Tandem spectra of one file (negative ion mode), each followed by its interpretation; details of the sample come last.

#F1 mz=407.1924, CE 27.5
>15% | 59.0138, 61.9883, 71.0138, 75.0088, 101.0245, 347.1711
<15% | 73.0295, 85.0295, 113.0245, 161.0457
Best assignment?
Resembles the [M+CH3COO]- spectrum of a known compound (CC(O)C=CC1C(C)C(OC2OC(CO)C(O)C(O)C2O)C(O)CC1(C)C, m/z 449.2392); the precursor differs by -C3H6. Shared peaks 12, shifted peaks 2. Formula C16H28O8, [M+CH3COO]-. The scaffold is a hypothesis.
Assigned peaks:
- 347.1711 C16H27O8- (C2H4O2 lost)
- 161.0457 C6H9O5-
- 113.0245 C5H5O3-
- 101.0245 C4H5O3-
- 85.0295 C4H5O2-
- 73.0295 C3H5O2-
- 71.0138 C3H3O2-
- 59.0138 C2H3O2-

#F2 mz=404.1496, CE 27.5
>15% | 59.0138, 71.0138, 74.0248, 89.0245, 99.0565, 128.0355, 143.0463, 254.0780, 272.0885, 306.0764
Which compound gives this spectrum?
Likely formula C16H27N3O7S ([M-H]-, ion C16H26N3O7S-). Class: Carboxylic acids and derivatives.
Assigned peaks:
- 306.0764 C10H16N3O6S- (C6H10O lost)
- 272.0885 C10H14N3O6- (C6H12OS lost)
- 254.0780 C10H12N3O5- (C6H14O2S lost)
- 143.0463 C5H7N2O3-
- 128.0355 C5H6NO3-
- 99.0565 C4H7N2O-
- 89.0245 C3H5O3-
- 74.0248 C2H4NO2-
- 71.0138 C3H3O2-
- 59.0138 C2H3O2-
Candidates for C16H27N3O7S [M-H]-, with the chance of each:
- CCCC(CC=O)SCC(NC(=O)CCC(N)C(=O)O)C(=O)NCC(=O)O, p=20%
- something else, p=80%

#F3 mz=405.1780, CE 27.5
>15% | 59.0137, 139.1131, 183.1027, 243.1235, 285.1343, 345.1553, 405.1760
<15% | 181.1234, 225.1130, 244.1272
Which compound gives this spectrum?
Ion formula C18H29O10-; adduct and structure open.
Assigned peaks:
- 405.1760 C18H29O10- (precursor)
- 345.1553 C16H25O8- (C2H4O2 lost)
- 285.1343 C14H21O6- (C4H8O4 lost)
- 243.1235 C12H19O5- (C6H10O5 lost)
- 225.1130 C12H17O4- (C6H12O6 lost)
- 183.1027 C10H15O3-
- 181.1234 C11H17O2-
- 139.1131 C9H15O-
- 59.0137 C2H3O2-

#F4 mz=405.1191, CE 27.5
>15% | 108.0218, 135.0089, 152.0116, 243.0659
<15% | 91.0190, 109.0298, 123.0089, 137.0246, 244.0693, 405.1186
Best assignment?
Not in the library, but it fragments like a known compound (O=C(Cc1ccccc1)c1ccc(OC2OC(CO)C(O)C(O)C2O)cc1O) offset by +15.9949 = +O. (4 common, 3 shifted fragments) Ion C20H21O9-, neutral C20H22O9. Most simply an extra oxygen (hydroxylated or oxidized form), position undetermined. The scaffold is a hypothesis.
Assigned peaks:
- 405.1186 C20H21O9- (precursor)
- 243.0659 C14H11O4- (C6H10O5 lost)
- 152.0116 C7H4O4-•
- 109.0298 C6H5O2-
- 108.0218 C6H4O2-•

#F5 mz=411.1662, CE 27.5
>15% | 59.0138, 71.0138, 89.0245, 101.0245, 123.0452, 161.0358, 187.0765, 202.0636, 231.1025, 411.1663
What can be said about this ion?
Ion formula C20H27O9-; adduct and structure open.
Assigned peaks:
- 411.1663 C20H27O9- (precursor)
- 231.1025 C14H15O3- (C6H12O6 lost)
- 202.0636 C12H10O3-•
- 187.0765 C12H11O2-
- 123.0452 C7H7O2-
- 101.0245 C4H5O3-
- 89.0245 C3H5O3-
- 71.0138 C3H3O2-
- 59.0138 C2H3O2-

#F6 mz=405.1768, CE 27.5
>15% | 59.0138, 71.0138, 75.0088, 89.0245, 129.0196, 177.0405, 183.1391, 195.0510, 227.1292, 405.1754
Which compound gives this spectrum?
Ion formula C18H29O10-; adduct and structure open.
Assigned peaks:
- 405.1754 C18H29O10- (precursor)
- 227.1292 C12H19O4- (C6H10O6 lost)
- 195.0510 C6H11O7-
- 183.1391 C11H19O2-
- 177.0405 C6H9O6-
- 129.0196 C5H5O4-
- 89.0245 C3H5O3-
- 75.0088 C2H3O3-
- 71.0138 C3H3O2-
- 59.0138 C2H3O2-

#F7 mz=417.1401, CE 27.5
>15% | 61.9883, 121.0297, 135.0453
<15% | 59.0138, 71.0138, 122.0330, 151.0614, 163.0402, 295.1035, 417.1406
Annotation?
Ion formula C18H25O11-; adduct and structure open.
Assigned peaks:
- 417.1406 C18H25O11- (precursor)
- 295.1035 C11H19O9- (C7H6O2 lost)
- 163.0402 C9H7O3-
- 151.0614 C5H11O5-
- 135.0453 C8H7O2-
- 121.0297 C7H5O2-
- 71.0138 C3H3O2-
- 59.0138 C2H3O2-

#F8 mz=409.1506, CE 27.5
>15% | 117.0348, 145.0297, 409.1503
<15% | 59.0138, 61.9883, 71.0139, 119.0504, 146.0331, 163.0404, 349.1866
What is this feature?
Likely formula C20H26O9 ([M-H]-, ion C20H25O9-).
Assigned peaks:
- 409.1503 C20H25O9- (precursor)
- 163.0404 C9H7O3-
- 145.0297 C9H5O2-
- 119.0504 C8H7O-
- 117.0348 C8H5O-
- 71.0139 C3H3O2-
- 59.0138 C2H3O2-

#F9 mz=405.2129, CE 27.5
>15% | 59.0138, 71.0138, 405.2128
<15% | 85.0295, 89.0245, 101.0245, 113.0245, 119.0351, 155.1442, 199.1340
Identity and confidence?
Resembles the [M-H]- spectrum of a known compound (CC(CCC1C(C(=O)O)=CC(=O)CC1(C)C)OC1OC(CO)C(O)C(O)C1O, m/z 401.1817); the precursor differs by +H4. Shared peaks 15, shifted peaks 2. Likely C19H34O9, observed as [M-H]-. Most simply four more hydrogens, position undetermined. The scaffold is a hypothesis.
Assigned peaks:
- 405.2128 C19H33O9- (precursor)
- 119.0351 C4H7O4-
- 113.0245 C5H5O3-
- 101.0245 C4H5O3-
- 89.0245 C3H5O3-
- 85.0295 C4H5O2-
- 71.0138 C3H3O2-
- 59.0138 C2H3O2-

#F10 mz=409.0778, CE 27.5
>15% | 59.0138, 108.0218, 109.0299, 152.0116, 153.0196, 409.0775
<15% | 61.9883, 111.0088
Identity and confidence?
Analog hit: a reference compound | COc1cc(C(=O)O)ccc1OC1OC(COC(=O)c2ccc(O)c(O)c2)C(O)C(O)C1O | [M-H]- | delta -56.0262 | -C3H4O. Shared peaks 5, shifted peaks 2. Ion C18H17O11-, neutral C18H18O11. The link is tentative.
Assigned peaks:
- 409.0775 C18H17O11- (precursor)
- 153.0196 C7H5O4-
- 152.0116 C7H4O4-•
- 111.0088 C5H3O3-
- 109.0299 C6H5O2-
- 108.0218 C6H4O2-•

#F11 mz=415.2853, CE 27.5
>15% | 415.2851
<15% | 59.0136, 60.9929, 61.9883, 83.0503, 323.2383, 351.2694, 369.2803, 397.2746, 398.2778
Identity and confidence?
Ion formula C26H39O4-; adduct and structure open.
Assigned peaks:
- 415.2851 C26H39O4- (precursor)
- 397.2746 C26H37O3- (H2O lost)
- 369.2803 C25H37O2- (CH2O2 lost)
- 351.2694 C25H35O- (CH2O2 + H2O lost)
- 323.2383 C23H31O- (C3H8O3 lost)
- 83.0503 C5H7O-
- 60.9929 CHO3-
- 59.0136 C2H3O2-

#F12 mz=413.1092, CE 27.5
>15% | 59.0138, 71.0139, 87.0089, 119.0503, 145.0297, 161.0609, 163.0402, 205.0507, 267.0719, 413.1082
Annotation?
Likely formula C18H22O11 ([M-H]-, ion C18H21O11-).
Assigned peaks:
- 413.1082 C18H21O11- (precursor)
- 267.0719 C9H15O9- (C9H6O2 lost)
- 205.0507 C11H9O4-
- 163.0402 C9H7O3-
- 161.0609 C10H9O2-
- 145.0297 C9H5O2-
- 119.0503 C8H7O-
- 87.0089 C3H3O3-
- 71.0139 C3H3O2-
- 59.0138 C2H3O2-
Candidates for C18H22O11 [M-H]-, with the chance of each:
- O=C(C=Cc1ccc(O)cc1)OCC(O)COC1OC(C(=O)O)C(O)C(O)C1O (in silico), p=10%
- O=C(C=Cc1ccc(O)cc1)OCC(CO)OC1OC(C(=O)O)C(O)C(O)C1O (in silico), p=3%
- something else, p=87%

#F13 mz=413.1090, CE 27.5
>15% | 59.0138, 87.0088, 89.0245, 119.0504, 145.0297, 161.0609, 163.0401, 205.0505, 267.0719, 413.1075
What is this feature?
Ion formula C18H21O11-; adduct and structure open.
Assigned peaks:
- 413.1075 C18H21O11- (precursor)
- 267.0719 C9H15O9- (C9H6O2 lost)
- 205.0505 C11H9O4-
- 163.0401 C9H7O3-
- 161.0609 C10H9O2-
- 145.0297 C9H5O2-
- 119.0504 C8H7O-
- 89.0245 C3H5O3-
- 87.0088 C3H3O3-
- 59.0138 C2H3O2-

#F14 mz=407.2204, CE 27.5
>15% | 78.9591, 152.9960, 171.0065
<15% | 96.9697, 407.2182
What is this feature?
[M-H]- of LPA 16:1, C19H37O7P.
Assigned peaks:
- 407.2182 C19H36O7P- (precursor)
- 171.0065 C3H8O6P-
- 152.9960 C3H6O5P-
- 96.9697 H2O4P-
- 78.9591 O3P-

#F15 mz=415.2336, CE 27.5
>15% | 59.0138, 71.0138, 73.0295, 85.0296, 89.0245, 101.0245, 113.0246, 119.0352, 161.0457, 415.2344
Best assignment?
Likely formula C21H36O8 ([M-H]-, ion C21H35O8-). Class: Prenol lipids.
Assigned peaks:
- 415.2344 C21H35O8- (precursor)
- 161.0457 C6H9O5-
- 119.0352 C4H7O4-
- 113.0246 C5H5O3-
- 101.0245 C4H5O3-
- 89.0245 C3H5O3-
- 85.0296 C4H5O2-
- 73.0295 C3H5O2-
- 71.0138 C3H3O2-
- 59.0138 C2H3O2-

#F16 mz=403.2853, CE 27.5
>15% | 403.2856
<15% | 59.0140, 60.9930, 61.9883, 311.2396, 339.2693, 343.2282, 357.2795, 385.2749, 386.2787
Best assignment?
Ion formula C25H39O4-; adduct and structure open.
Assigned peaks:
- 403.2856 C25H39O4- (precursor)
- 385.2749 C25H37O3- (H2O lost)
- 357.2795 C24H37O2- (CH2O2 lost)
- 343.2282 C22H31O3- (C3H8O lost)
- 339.2693 C24H35O- (CH2O2 + H2O lost)
- 60.9930 CHO3-
- 59.0140 C2H3O2-

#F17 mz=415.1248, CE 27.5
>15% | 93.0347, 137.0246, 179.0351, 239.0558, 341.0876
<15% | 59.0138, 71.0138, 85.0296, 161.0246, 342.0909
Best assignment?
Ion formula C18H23O11-; adduct and structure open.
Assigned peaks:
- 341.0876 C15H17O9- (C3H6O2 lost)
- 239.0558 C11H11O6- (C7H12O5 lost)
- 179.0351 C9H7O4-
- 161.0246 C9H5O3-
- 137.0246 C7H5O3-
- 93.0347 C6H5O-
- 85.0296 C4H5O2-
- 71.0138 C3H3O2-
- 59.0138 C2H3O2-

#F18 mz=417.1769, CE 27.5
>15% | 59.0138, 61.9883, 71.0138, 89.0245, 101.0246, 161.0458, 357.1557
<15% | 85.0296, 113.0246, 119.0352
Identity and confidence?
Ion formula C19H29O10-; adduct and structure open.
Assigned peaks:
- 357.1557 C17H25O8- (C2H4O2 lost)
- 161.0458 C6H9O5-
- 119.0352 C4H7O4-
- 113.0246 C5H5O3-
- 101.0246 C4H5O3-
- 89.0245 C3H5O3-
- 85.0296 C4H5O2-
- 71.0138 C3H3O2-
- 59.0138 C2H3O2-

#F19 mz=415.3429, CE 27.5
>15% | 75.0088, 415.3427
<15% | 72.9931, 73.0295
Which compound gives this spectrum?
Likely formula C24H48O5 ([M-H]-, ion C24H47O5-). Class: Fatty Acyls.
Assigned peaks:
- 415.3427 C24H47O5- (precursor)
- 75.0088 C2H3O3-
- 73.0295 C3H5O2-
- 72.9931 C2HO3-
Candidates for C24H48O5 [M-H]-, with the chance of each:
- CCCCCCCCCCCCCCCCCCCC(O)CC(O)C(O)C(=O)O (in silico), p=9%
- CCCCCCCCCCCCCCCCCCCCC(O)C(O)C(O)C(=O)O (in silico), p=4%
- O=C(O)C(O)C(O)CCCCCCCCCCCCCCCCCCCCCO (in silico), p=4%
- something else, p=83%

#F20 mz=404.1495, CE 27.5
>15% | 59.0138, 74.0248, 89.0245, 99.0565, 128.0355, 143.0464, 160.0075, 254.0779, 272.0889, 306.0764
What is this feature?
Likely formula C16H27N3O7S ([M-H]-, ion C16H26N3O7S-). Class: Carboxylic acids and derivatives.
Assigned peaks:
- 306.0764 C10H16N3O6S- (C6H10O lost)
- 272.0889 C10H14N3O6- (C6H12OS lost)
- 254.0779 C10H12N3O5- (C6H14O2S lost)
- 160.0075 C5H6NO3S-
- 143.0464 C5H7N2O3-
- 128.0355 C5H6NO3-
- 99.0565 C4H7N2O-
- 89.0245 C3H5O3-
- 74.0248 C2H4NO2-
- 59.0138 C2H3O2-
Candidates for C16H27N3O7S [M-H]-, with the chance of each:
- CCCC(CC=O)SCC(NC(=O)CCC(N)C(=O)O)C(=O)NCC(=O)O, p=20%
- something else, p=80%

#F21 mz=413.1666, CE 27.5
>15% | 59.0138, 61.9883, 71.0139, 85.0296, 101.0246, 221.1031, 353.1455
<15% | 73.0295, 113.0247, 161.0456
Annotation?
Ion formula C16H29O12-; adduct and structure open. Class: Organooxygen compounds.
Assigned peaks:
- 353.1455 C14H25O10- (C2H4O2 lost)
- 221.1031 C9H17O6- (C7H12O6 lost)
- 161.0456 C6H9O5-
- 113.0247 C5H5O3-
- 101.0246 C4H5O3-
- 85.0296 C4H5O2-
- 73.0295 C3H5O2-
- 71.0139 C3H3O2-
- 59.0138 C2H3O2-

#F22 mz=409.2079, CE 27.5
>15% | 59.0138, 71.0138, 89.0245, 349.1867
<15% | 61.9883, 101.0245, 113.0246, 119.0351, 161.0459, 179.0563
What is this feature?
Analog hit: 2-(hydroxymethyl)-6-(6-hydroxy-6-methyl-3-propan-2-ylcyclohex-3-en-1-yl)oxyoxane-3,4,5-triol | CC(C)C1=CCC(C)(O)C(OC2OC(CO)C(O)C(O)C2O)C1 | [M+CH3COO]- | delta +18.0106 | +H2O. 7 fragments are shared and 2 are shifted. That gives C18H33O10-. The scaffold is a hypothesis.
Assigned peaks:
- 179.0563 C6H11O6-
- 161.0459 C6H9O5-
- 119.0351 C4H7O4-
- 113.0246 C5H5O3-
- 101.0245 C4H5O3-
- 89.0245 C3H5O3-
- 71.0138 C3H3O2-
- 59.0138 C2H3O2-

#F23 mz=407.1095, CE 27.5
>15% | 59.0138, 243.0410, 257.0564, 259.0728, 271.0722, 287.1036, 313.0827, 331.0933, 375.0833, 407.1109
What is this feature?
Likely formula C18H20N2O9 ([M-H]-, ion C18H19N2O9-).
Assigned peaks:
- 407.1109 C18H19N2O9- (precursor)
- 375.0833 C17H15N2O8- (CH4O lost)
- 331.0933 C16H15N2O6- (C2H4O3 lost)
- 313.0827 C16H13N2O5- (C2H6O4 lost)
- 287.1036 C15H15N2O4- (C3H4O5 lost)
- 271.0722 C14H11N2O4- (C4H8O5 lost)
- 259.0728 C13H11N2O4- (C5H8O5 lost)
- 257.0564 C13H9N2O4- (C5H10O5 lost)
- 243.0410 C12H7N2O4- (C6H12O5 lost)
- 59.0138 C2H3O2-

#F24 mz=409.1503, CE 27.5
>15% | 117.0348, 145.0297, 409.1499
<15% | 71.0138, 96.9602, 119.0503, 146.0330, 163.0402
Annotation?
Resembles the [M-H]- spectrum of 2-Propenoic acid, 3-(4-hydroxyphenyl)-, 3-(beta-D-glucopyranosyloxy)-1-methylbutyl ester, (2E)- (CC(CC(C)OC1OC(CO)C(O)C(O)C1O)OC(=O)C=Cc1ccc(O)cc1, m/z 411.1661); the precursor differs by -H2. (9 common, 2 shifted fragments) So [M-H]- of C20H26O9. Treat the relationship as a lead only.
Assigned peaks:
- 409.1499 C20H25O9- (precursor)
- 163.0402 C9H7O3-
- 145.0297 C9H5O2-
- 119.0503 C8H7O-
- 117.0348 C8H5O-
- 71.0138 C3H3O2-

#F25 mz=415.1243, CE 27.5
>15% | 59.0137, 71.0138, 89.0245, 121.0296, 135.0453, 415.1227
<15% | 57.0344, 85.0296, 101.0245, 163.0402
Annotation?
Likely formula C18H24O11 ([M-H]-, ion C18H23O11-).
Assigned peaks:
- 415.1227 C18H23O11- (precursor)
- 163.0402 C9H7O3-
- 135.0453 C8H7O2-
- 121.0296 C7H5O2-
- 101.0245 C4H5O3-
- 89.0245 C3H5O3-
- 85.0296 C4H5O2-
- 71.0138 C3H3O2-
- 59.0137 C2H3O2-
- 57.0344 C3H5O-

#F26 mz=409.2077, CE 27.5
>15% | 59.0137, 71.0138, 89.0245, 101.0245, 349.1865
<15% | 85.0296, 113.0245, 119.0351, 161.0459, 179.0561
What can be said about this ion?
Ion formula C18H33O10-; adduct and structure open.
Assigned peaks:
- 349.1865 C16H29O8- (C2H4O2 lost)
- 179.0561 C6H11O6-
- 161.0459 C6H9O5-
- 119.0351 C4H7O4-
- 113.0245 C5H5O3-
- 101.0245 C4H5O3-
- 89.0245 C3H5O3-
- 85.0296 C4H5O2-
- 71.0138 C3H3O2-
- 59.0137 C2H3O2-

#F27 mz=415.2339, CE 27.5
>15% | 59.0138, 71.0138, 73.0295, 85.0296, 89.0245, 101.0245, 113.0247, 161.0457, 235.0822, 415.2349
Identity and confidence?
Likely formula C21H36O8 ([M-H]-, ion C21H35O8-). Class: Prenol lipids.
Assigned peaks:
- 415.2349 C21H35O8- (precursor)
- 235.0822 C9H15O7- (C12H20O lost)
- 161.0457 C6H9O5-
- 113.0247 C5H5O3-
- 101.0245 C4H5O3-
- 89.0245 C3H5O3-
- 85.0296 C4H5O2-
- 73.0295 C3H5O2-
- 71.0138 C3H3O2-
- 59.0138 C2H3O2-

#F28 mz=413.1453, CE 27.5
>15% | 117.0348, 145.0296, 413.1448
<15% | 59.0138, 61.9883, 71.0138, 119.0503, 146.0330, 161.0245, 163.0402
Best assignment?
Likely formula C19H26O10 ([M-H]-, ion C19H25O10-).
Assigned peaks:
- 413.1448 C19H25O10- (precursor)
- 163.0402 C9H7O3-
- 161.0245 C9H5O3-
- 145.0296 C9H5O2-
- 119.0503 C8H7O-
- 117.0348 C8H5O-
- 71.0138 C3H3O2-
- 59.0138 C2H3O2-

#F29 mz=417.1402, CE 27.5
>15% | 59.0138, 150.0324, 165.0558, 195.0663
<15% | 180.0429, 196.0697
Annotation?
Tentative composition C18H25O11-.
Assigned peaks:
- 195.0663 C10H11O4-
- 180.0429 C9H8O4-•
- 165.0558 C9H9O3-
- 150.0324 C8H6O3-•
- 59.0138 C2H3O2-

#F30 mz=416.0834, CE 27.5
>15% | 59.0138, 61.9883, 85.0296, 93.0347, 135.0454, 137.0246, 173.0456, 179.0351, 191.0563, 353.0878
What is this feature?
Ion formula C16H18NO12-; adduct and structure open.
Assigned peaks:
- 191.0563 C7H11O6-
- 179.0351 C9H7O4-
- 173.0456 C7H9O5-
- 137.0246 C7H5O3-
- 135.0454 C8H7O2-
- 93.0347 C6H5O-
- 85.0296 C4H5O2-
- 59.0138 C2H3O2-
